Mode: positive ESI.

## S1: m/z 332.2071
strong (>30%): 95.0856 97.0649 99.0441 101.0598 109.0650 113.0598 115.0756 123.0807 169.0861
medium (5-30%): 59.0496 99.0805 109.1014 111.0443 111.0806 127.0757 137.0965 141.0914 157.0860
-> Likely formula C16H26O6 ([M+NH4]+, ion C16H30NO6+). Retention 3.4 min.
Peak formulas, by exact mass: 59.0496 C3H7O+; 95.0856 C7H11+; 97.0649 C6H9O+; 99.0441 C5H7O2+; 99.0805 C6H11O+; 101.0598 C5H9O2+; 109.0650 C7H9O+; 109.1014 C8H13+; 111.0443 C6H7O2+; 111.0806 C7H11O+; 113.0598 C6H9O2+; 115.0756 C6H11O2+; 127.0757 C7H11O2+; 141.0914 C8H13O2+ (loss of C8H17NO4); 157.0860 C8H13O3+ (loss of C8H17NO3); 169.0861 C9H13O3+ (loss of C7H17NO3)

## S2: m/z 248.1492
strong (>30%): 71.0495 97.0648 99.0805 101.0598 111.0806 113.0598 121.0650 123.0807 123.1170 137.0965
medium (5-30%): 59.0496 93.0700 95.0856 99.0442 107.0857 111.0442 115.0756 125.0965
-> Ion formula C11H22NO5+; adduct and structure open. Retention 3.3 min.
Peak formulas, by exact mass: 59.0496 C3H7O+ (loss of C8H15NO4); 71.0495 C4H7O+ (loss of C7H15NO4); 93.0700 C7H9+ (loss of C4H13NO5); 95.0856 C7H11+ (loss of C4H11NO5); 97.0648 C6H9O+ (loss of C5H13NO4); 99.0442 C5H7O2+ (loss of C6H15NO3); 99.0805 C6H11O+ (loss of C5H11NO4); 101.0598 C5H9O2+ (loss of C6H13NO3); 107.0857 C8H11+ (loss of C3H11NO5); 111.0442 C6H7O2+ (loss of C5H15NO3); 111.0806 C7H11O+ (loss of C4H11NO4); 113.0598 C6H9O2+ (loss of C5H13NO3); 115.0756 C6H11O2+ (loss of C5H11NO3); 121.0650 C8H9O+ (loss of C3H13NO4); 123.1170 C9H15+ (loss of C2H7NO5); 125.0965 C8H13O+ (loss of C3H9NO4)

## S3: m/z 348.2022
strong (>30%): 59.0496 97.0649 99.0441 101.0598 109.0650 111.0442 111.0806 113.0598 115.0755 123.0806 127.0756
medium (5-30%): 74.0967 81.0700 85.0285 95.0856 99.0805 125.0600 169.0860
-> Ion formula C16H30NO7+; adduct and structure open. Retention 3.2 min.
Peak formulas, by exact mass: 59.0496 C3H7O+; 81.0700 C6H9+; 85.0285 C4H5O2+; 95.0856 C7H11+; 97.0649 C6H9O+; 99.0441 C5H7O2+; 99.0805 C6H11O+; 101.0598 C5H9O2+; 109.0650 C7H9O+; 111.0442 C6H7O2+; 111.0806 C7H11O+; 113.0598 C6H9O2+; 115.0755 C6H11O2+; 125.0600 C7H9O2+; 127.0756 C7H11O2+; 169.0860 C9H13O3+ (loss of C7H17NO4)

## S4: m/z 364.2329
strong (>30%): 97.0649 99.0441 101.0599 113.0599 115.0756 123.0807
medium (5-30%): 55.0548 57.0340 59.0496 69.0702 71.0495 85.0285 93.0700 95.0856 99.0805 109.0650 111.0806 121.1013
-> Likely formula C17H30O7 ([M+NH4]+, ion C17H34NO7+). Retention 3.3 min.
Peak formulas, by exact mass: 55.0548 C4H7+; 57.0340 C3H5O+; 59.0496 C3H7O+; 69.0702 C5H9+; 71.0495 C4H7O+; 85.0285 C4H5O2+; 93.0700 C7H9+; 95.0856 C7H11+; 97.0649 C6H9O+; 99.0441 C5H7O2+; 99.0805 C6H11O+; 101.0599 C5H9O2+; 109.0650 C7H9O+; 111.0806 C7H11O+; 113.0599 C6H9O2+; 115.0756 C6H11O2+

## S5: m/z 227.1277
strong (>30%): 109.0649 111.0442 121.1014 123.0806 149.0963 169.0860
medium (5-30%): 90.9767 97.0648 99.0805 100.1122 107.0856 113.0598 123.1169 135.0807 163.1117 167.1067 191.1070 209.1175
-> Ion formula C12H19O4+; adduct and structure open. Retention 3.2 min.
Peak formulas, by exact mass: 97.0648 C6H9O+ (loss of C6H10O3); 99.0805 C6H11O+ (loss of C6H8O3); 107.0856 C8H11+ (loss of C4H8O4); 109.0649 C7H9O+ (loss of C5H10O3); 111.0442 C6H7O2+ (loss of C6H12O2); 113.0598 C6H9O2+ (loss of C6H10O2); 123.1169 C9H15+ (loss of C3H4O4); 135.0807 C9H11O+ (loss of C3H8O3); 149.0963 C10H13O+ (loss of C2H6O3); 163.1117 C11H15O+ (loss of CH2O2 + H2O); 167.1067 C10H15O2+ (loss of C2H4O2); 169.0860 C9H13O3+ (loss of C3H6O); 191.1070 C12H15O2+ (loss of 2 H2O); 209.1175 C12H17O3+ (loss of H2O)

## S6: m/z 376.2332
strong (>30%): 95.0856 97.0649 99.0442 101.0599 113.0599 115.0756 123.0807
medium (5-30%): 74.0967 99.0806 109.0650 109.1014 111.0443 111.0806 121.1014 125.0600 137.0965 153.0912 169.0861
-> Ion formula C18H34NO7+; adduct and structure open. Retention 3.4 min.
Peak formulas, by exact mass: 95.0856 C7H11+; 97.0649 C6H9O+; 99.0442 C5H7O2+; 99.0806 C6H11O+; 101.0599 C5H9O2+; 109.0650 C7H9O+; 109.1014 C8H13+; 111.0443 C6H7O2+; 111.0806 C7H11O+; 113.0599 C6H9O2+; 115.0756 C6H11O2+; 125.0600 C7H9O2+; 153.0912 C9H13O2+; 169.0861 C9H13O3+

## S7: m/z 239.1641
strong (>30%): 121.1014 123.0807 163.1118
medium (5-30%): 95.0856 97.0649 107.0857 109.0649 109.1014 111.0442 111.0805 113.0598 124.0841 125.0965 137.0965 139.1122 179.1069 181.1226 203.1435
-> Ion formula C14H23O3+; adduct and structure open. Retention 3.3 min.
Peak formulas, by exact mass: 95.0856 C7H11+ (loss of C7H12O3); 97.0649 C6H9O+ (loss of C8H14O2); 107.0857 C8H11+ (loss of C6H12O3); 109.0649 C7H9O+ (loss of C7H14O2); 109.1014 C8H13+ (loss of C6H10O3); 111.0442 C6H7O2+ (loss of C8H16O); 111.0805 C7H11O+ (loss of C7H12O2); 113.0598 C6H9O2+ (loss of C8H14O); 125.0965 C8H13O+ (loss of C6H10O2); 139.1122 C9H15O+ (loss of C5H8O2); 163.1118 C11H15O+ (loss of C3H8O2); 179.1069 C11H15O2+ (loss of C3H8O); 181.1226 C11H17O2+ (loss of C3H6O); 203.1435 C14H19O+ (loss of 2 H2O)

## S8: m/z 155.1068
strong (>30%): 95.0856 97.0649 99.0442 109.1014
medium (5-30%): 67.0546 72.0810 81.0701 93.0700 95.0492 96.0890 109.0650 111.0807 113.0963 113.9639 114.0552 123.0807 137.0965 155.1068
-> Likely formula C9H14O2 ([M+H]+, ion C9H15O2+). Retention 3.2 min.
Peak formulas, by exact mass: 67.0546 C5H7+ (loss of C4H8O2); 81.0701 C6H9+ (loss of C3H6O2); 93.0700 C7H9+ (loss of C2H6O2); 95.0492 C6H7O+ (loss of C3H8O); 95.0856 C7H11+ (loss of C2H4O2); 97.0649 C6H9O+ (loss of C3H6O); 99.0442 C5H7O2+ (loss of C4H8); 109.0650 C7H9O+ (loss of C2H6O); 109.1014 C8H13+ (loss of CH2O2); 111.0807 C7H11O+ (loss of C2H4O); 113.0963 C7H13O+ (loss of C2H2O); 155.1068 C9H15O2+ precursor

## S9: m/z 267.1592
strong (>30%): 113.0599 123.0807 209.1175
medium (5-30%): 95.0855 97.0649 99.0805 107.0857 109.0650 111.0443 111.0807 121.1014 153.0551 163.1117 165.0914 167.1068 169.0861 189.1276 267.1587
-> Ion formula C15H23O4+; adduct and structure open. Retention 3.3 min.
Peak formulas, by exact mass: 95.0855 C7H11+ (loss of C8H12O4); 97.0649 C6H9O+ (loss of C9H14O3); 99.0805 C6H11O+ (loss of C9H12O3); 107.0857 C8H11+ (loss of C7H12O4); 109.0650 C7H9O+ (loss of C8H14O3); 111.0443 C6H7O2+ (loss of C9H16O2); 111.0807 C7H11O+ (loss of C8H12O3); 113.0599 C6H9O2+ (loss of C9H14O2); 153.0551 C8H9O3+ (loss of C7H14O); 163.1117 C11H15O+ (loss of C4H8O3); 165.0914 C10H13O2+ (loss of C5H10O2); 167.1068 C10H15O2+ (loss of C5H8O2); 169.0861 C9H13O3+ (loss of C6H10O); 189.1276 C13H17O+ (loss of C2H6O3); 209.1175 C12H17O3+ (loss of C3H6O); 267.1587 C15H23O4+ precursor

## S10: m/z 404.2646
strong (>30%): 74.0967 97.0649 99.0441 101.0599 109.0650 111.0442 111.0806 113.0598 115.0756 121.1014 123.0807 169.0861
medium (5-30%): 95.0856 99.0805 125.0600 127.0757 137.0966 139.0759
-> Ion formula C20H38NO7+; adduct and structure open. Retention 3.2 min.
Peak formulas, by exact mass: 95.0856 C7H11+; 97.0649 C6H9O+; 99.0441 C5H7O2+; 99.0805 C6H11O+; 101.0599 C5H9O2+; 109.0650 C7H9O+; 111.0442 C6H7O2+; 111.0806 C7H11O+; 113.0598 C6H9O2+; 115.0756 C6H11O2+; 125.0600 C7H9O2+; 127.0757 C7H11O2+; 139.0759 C8H11O2+; 169.0861 C9H13O3+

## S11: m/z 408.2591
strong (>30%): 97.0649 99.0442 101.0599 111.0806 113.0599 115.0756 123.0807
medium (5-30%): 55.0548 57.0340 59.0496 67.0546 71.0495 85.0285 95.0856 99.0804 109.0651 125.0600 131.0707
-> Likely formula C19H34O8 ([M+NH4]+, ion C19H38NO8+). Retention 3.4 min.
Peak formulas, by exact mass: 55.0548 C4H7+; 57.0340 C3H5O+; 59.0496 C3H7O+; 67.0546 C5H7+; 71.0495 C4H7O+; 85.0285 C4H5O2+; 95.0856 C7H11+; 97.0649 C6H9O+; 99.0442 C5H7O2+; 99.0804 C6H11O+; 101.0599 C5H9O2+; 109.0651 C7H9O+; 111.0806 C7H11O+; 113.0599 C6H9O2+; 115.0756 C6H11O2+; 125.0600 C7H9O2+; 131.0707 C6H11O3+

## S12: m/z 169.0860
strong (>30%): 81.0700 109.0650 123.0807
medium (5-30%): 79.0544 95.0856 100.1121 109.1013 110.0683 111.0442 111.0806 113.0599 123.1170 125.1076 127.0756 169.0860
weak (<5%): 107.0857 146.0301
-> Ion formula C9H13O3+; adduct and structure open. Retention 3.3 min.
Peak formulas, by exact mass: 79.0544 C6H7+ (loss of C3H6O3); 81.0700 C6H9+ (loss of C3H4O3); 95.0856 C7H11+ (loss of C2H2O3); 107.0857 C8H11+ (loss of CH2O3); 109.0650 C7H9O+ (loss of C2H4O2); 111.0442 C6H7O2+ (loss of C3H6O); 111.0806 C7H11O+ (loss of C2H2O2); 113.0599 C6H9O2+ (loss of C3H4O); 127.0756 C7H11O2+ (loss of C2H2O); 169.0860 C9H13O3+ precursor

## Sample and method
Organism or sample type: Mus musculus
Acquired on: Q Exactive
Study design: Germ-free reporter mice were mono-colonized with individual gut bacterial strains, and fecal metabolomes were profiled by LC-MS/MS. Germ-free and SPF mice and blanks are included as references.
This injection: treatment: mono-colonized with Collinsella aerofaciens; material: feces
Title: Mono-Colonized GF Reporter Mice
